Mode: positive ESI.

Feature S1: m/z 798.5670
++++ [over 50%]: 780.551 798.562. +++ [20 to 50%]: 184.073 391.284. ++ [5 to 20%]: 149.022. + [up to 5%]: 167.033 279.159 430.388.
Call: Likely formula C44H80NO9P ([M+H]+, ion C44H81NO9P+). Likely class: Glycerophospholipids. tR 4.1 min.
Peaks: m/z 149.022 C8H5O3+ | m/z 184.073 C5H15NO4P+ | m/z 391.284 C24H39O4+ | m/z 780.551 C44H79NO8P+ loss of H2O | m/z 798.562 C44H81NO9P+ precursor

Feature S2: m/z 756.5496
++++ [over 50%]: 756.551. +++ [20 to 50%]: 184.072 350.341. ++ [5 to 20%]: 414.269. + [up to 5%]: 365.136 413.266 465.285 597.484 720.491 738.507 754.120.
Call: Lipid: PC 34:3 (C42H78NO8P, [M+H]+). tR 4.2 min.
Peaks: m/z 184.072 C5H15NO4P+ | m/z 350.341 C23H44NO+ | m/z 756.551 C42H79NO8P+ precursor

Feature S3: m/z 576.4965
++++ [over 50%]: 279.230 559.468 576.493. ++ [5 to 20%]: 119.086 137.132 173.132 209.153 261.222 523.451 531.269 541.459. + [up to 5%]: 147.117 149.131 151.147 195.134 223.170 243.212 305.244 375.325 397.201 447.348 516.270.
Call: Likely formula C36H62O4 ([M+NH4]+, ion C36H66NO4+). tR 4.2 min.
Peaks: m/z 119.086 C9H11+ | m/z 137.132 C10H17+ | m/z 147.117 C11H15+ | m/z 149.131 C11H17+ | m/z 151.147 C11H19+ | m/z 173.132 C13H17+ | m/z 209.153 C13H21O2+ | m/z 243.212 C18H27+ | m/z 261.222 C18H29O+ | m/z 279.230 C18H31O2+ | m/z 375.325 C25H43O2+ | m/z 447.348 C28H47O4+ | m/z 523.451 C36H59O2+ loss of 2 H2O + NH3 | m/z 541.459 C36H61O3+ loss of H2O + NH3 | m/z 559.468 C36H63O4+ loss of NH3 | m/z 576.493 C36H66NO4+ precursor

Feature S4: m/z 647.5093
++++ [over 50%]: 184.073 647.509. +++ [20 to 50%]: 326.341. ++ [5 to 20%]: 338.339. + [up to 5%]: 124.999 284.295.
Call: Level 3: SM 30:1;O2 | C35H71N2O6P | [M+H]+. tR 4.4 min.
Peaks: m/z 184.073 C5H15NO4P+ | m/z 284.295 C18H38NO+ | m/z 326.341 C21H44NO+ | m/z 338.339 C22H44NO+ | m/z 647.509 C35H72N2O6P+ precursor

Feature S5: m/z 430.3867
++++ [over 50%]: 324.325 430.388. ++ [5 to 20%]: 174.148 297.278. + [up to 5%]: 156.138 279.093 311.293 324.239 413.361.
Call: Likely formula C25H51NO4 ([M+H]+, ion C25H52NO4+). tR 4.4 min.
Structure candidates for C25H51NO4 [M+H]+, most likely first: CC(C)CCCCCCCCCCCCCCCC(=O)NCCOCCOCCO (13%) | none of these (87%)
Peaks: m/z 156.138 C9H18NO+ | m/z 174.148 C9H20NO2+ | m/z 297.278 C19H37O2+ | m/z 324.325 C21H42NO+ | m/z 430.388 C25H52NO4+ precursor

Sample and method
Run details: run type: pooled QC
Title: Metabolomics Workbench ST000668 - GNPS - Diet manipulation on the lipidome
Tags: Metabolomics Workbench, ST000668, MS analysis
